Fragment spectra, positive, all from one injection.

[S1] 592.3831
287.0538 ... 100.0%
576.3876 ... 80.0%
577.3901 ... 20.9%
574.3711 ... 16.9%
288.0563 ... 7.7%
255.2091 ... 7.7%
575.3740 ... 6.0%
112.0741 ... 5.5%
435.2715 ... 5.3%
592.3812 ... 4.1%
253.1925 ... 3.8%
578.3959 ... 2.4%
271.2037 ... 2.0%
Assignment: Ion formula probably C33H54NO8+. Elutes at 3.0 min.
Annotated peaks: 592.3812 C33H54NO8+ precursor; 574.3711 C33H52NO7+ loss of H2O; 435.2715 C25H39O6+; 287.0538 C15H11O6+; 255.2091 C19H27+; 112.0741 C6H10NO+

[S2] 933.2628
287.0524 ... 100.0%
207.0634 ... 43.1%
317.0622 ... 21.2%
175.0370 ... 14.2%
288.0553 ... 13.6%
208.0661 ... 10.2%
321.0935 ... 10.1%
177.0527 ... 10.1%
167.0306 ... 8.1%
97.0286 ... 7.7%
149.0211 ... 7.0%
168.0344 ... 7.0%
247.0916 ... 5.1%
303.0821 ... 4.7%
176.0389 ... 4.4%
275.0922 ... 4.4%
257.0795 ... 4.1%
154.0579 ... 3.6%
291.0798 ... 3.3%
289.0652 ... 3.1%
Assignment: Composition C43H49O23+; not identified further. Likely class: Flavonoids. Elutes at 3.2 min.
Annotated peaks: 321.0935 C16H17O7+; 317.0622 C16H13O7+; 303.0821 C16H15O6+; 287.0524 C15H11O6+; 257.0795 C15H13O4+; 207.0634 C11H11O4+; 177.0527 C10H9O3+; 175.0370 C10H7O3+; 149.0211 C8H5O3+; 97.0286 C5H5O2+

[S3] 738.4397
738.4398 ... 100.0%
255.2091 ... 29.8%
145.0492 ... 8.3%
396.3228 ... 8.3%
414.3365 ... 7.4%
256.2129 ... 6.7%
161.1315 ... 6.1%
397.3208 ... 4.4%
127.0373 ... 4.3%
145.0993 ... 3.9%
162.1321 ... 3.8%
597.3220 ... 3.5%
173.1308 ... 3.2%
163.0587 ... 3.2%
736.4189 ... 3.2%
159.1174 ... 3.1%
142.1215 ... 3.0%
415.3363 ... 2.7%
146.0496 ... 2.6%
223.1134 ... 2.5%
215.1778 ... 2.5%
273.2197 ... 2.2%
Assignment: C39H64NO12+; most likely C39H63NO12 as [M+H]+. No structure assigned. Elutes at 3.3 min.
Annotated peaks: 738.4398 C39H64NO12+ precursor; 597.3220 C31H49O11+; 415.3363 C24H47O5+; 396.3228 C27H42NO+; 273.2197 C19H29O+; 255.2091 C19H27+; 215.1778 C16H23+; 173.1308 C13H17+; 163.0587 C6H11O5+; 161.1315 C12H17+; 145.0993 C11H13+; 145.0492 C6H9O4+; 142.1215 C8H16NO+; 127.0373 C6H7O3+

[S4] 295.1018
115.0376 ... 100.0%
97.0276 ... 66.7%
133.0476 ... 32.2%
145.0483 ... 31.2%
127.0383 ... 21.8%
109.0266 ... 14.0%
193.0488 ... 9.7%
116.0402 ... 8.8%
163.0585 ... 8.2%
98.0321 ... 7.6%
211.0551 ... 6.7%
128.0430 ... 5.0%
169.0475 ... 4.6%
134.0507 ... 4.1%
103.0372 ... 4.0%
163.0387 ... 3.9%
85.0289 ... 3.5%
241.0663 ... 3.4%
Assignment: Composition C11H19O9+; not identified further. Elutes at 3.4 min.
Annotated peaks: 193.0488 C10H9O4+; 169.0475 C8H9O4+; 163.0585 C6H11O5+; 145.0483 C6H9O4+; 133.0476 C5H9O4+; 127.0383 C6H7O3+; 115.0376 C5H7O3+; 109.0266 C6H5O2+; 97.0276 C5H5O2+

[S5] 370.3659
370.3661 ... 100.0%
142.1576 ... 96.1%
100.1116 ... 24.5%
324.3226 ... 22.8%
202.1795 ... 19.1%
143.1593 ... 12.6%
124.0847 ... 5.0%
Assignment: C23H48NO2+; most likely C23H47NO2 as [M+H]+. No structure assigned. Likely class: Fatty Acyls. Elutes at 6.4 min.
Annotated peaks: 370.3661 C23H48NO2+ precursor; 324.3226 C21H42NO+ loss of C2H6O; 202.1795 C11H24NO2+; 142.1576 C9H20N+; 100.1116 C6H14N+
Possible structures for C23H47NO2 [M+H]+ (probability): 0.15 CCCCCCCCCCCCOC(=O)CCN(CCCC)CCCC (in silico); 0.85 other

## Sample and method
Source: Solanum lycopersicum
Instrument: maXis
Run details: material: stem; method: maXis QTOF, C18, positive mode
Data set: 3D Nightshade MaXis
Tags: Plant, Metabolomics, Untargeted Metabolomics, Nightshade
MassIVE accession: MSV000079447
